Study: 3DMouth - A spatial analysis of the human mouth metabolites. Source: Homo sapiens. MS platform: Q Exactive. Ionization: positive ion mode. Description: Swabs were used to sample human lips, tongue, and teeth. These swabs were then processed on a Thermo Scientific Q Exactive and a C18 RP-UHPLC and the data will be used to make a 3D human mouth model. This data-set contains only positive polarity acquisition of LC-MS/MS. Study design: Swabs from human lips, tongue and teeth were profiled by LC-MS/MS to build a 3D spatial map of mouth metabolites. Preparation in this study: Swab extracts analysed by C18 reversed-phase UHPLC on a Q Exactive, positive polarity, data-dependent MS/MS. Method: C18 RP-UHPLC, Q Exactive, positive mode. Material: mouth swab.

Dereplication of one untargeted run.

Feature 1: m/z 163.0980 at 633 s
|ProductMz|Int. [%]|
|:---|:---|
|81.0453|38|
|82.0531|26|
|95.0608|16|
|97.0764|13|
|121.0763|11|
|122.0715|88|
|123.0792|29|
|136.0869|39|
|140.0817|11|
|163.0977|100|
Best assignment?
Ion formula C8H11N4+; adduct and structure open. Estimated probability 1.00.
Assigned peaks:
163.0977: precursor
136.0869: C7H10N3+ loss of HCN
122.0715: C6H8N3+ loss of C2H3N
121.0763: C7H9N2+ loss of CH2N2
97.0764: C5H9N2+ loss of C3H2N2
95.0608: C5H7N2+ loss of C3H4N2
81.0453: C4H5N2+ loss of C4H6N2

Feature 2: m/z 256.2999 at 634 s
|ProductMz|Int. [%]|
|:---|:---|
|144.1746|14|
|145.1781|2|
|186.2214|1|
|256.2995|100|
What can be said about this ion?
Ion formula C17H38N+; adduct and structure open. Likely class: Organonitrogen compounds. Estimated probability 1.00.
Assigned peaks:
256.2995: precursor
186.2214: C12H28N+ loss of C5H10
144.1746: C9H22N+

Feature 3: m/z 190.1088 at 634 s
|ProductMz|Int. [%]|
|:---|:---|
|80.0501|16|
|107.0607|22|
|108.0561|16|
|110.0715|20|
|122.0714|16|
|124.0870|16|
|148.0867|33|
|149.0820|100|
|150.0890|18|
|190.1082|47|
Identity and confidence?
Ion formula C9H12N5+; adduct and structure open. Estimated probability 0.97.
Assigned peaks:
190.1082: precursor
149.0820: C7H9N4+ loss of C2H3N
148.0867: C8H10N3+ loss of CH2N2
124.0870: C6H10N3+ loss of C3H2N2
122.0714: C6H8N3+ loss of C3H4N2
110.0715: C5H8N3+ loss of C4H4N2
108.0561: C5H6N3+ loss of C4H6N2
107.0607: C6H7N2+ loss of C3H5N3
80.0501: C5H6N+

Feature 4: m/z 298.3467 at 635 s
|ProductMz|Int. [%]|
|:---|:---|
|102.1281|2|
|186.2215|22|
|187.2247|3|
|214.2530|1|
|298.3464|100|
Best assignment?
Ion formula C20H44N+; adduct and structure open. Likely class: Organonitrogen compounds. Estimated probability 0.97.
Assigned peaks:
298.3464: precursor
186.2215: C12H28N+
102.1281: C6H16N+

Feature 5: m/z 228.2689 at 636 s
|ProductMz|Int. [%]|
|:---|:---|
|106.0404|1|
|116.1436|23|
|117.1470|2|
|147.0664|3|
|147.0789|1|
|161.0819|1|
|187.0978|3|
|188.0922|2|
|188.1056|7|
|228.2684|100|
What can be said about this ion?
Ion formula C15H34N+; adduct and structure open. Likely class: Organonitrogen compounds. Estimated probability 0.96.
Assigned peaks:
228.2684: precursor
116.1436: C7H18N+

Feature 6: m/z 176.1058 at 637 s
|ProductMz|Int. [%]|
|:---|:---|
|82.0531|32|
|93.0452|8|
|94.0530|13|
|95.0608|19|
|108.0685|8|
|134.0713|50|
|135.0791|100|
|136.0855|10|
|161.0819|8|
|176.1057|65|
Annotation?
Unassigned.

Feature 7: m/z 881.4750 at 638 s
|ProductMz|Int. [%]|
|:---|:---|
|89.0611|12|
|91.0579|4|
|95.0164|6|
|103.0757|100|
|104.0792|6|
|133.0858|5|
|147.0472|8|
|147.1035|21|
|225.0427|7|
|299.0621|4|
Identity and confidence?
Unknown.

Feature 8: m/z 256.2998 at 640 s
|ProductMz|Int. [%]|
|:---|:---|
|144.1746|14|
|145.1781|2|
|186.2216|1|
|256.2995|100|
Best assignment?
Ion formula C17H38N+; adduct and structure open. Likely class: Organonitrogen compounds. Estimated probability 1.00.
Assigned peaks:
256.2995: precursor
186.2216: C12H28N+ loss of C5H10
144.1746: C9H22N+

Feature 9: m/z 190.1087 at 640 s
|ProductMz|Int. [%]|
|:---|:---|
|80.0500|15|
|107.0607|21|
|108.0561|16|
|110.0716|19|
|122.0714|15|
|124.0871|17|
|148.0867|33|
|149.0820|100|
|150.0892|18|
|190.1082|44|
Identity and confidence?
Ion formula C9H12N5+; adduct and structure open. Estimated probability 0.97.
Assigned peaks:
190.1082: precursor
149.0820: C7H9N4+ loss of C2H3N
148.0867: C8H10N3+ loss of CH2N2
124.0871: C6H10N3+ loss of C3H2N2
122.0714: C6H8N3+ loss of C3H4N2
110.0716: C5H8N3+ loss of C4H4N2
108.0561: C5H6N3+ loss of C4H6N2
107.0607: C6H7N2+ loss of C3H5N3
80.0500: C5H6N+

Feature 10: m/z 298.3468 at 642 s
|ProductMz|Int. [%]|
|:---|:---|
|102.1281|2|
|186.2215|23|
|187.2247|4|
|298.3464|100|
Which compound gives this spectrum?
Ion formula C20H44N+; adduct and structure open. Likely class: Organonitrogen compounds. Estimated probability 0.97.
Assigned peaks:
298.3464: precursor
186.2215: C12H28N+
102.1281: C6H16N+

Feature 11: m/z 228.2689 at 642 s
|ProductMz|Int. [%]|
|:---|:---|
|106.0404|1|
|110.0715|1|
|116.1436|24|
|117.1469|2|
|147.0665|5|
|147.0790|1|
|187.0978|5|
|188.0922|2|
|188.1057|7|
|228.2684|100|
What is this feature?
Ion formula C15H34N+; adduct and structure open. Likely class: Organonitrogen compounds. Estimated probability 0.96.
Assigned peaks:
228.2684: precursor
116.1436: C7H18N+

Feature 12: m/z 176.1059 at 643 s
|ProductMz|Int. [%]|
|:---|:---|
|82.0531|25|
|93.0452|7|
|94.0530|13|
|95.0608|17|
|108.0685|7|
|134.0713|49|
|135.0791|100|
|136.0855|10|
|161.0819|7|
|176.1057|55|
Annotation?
Not annotated.
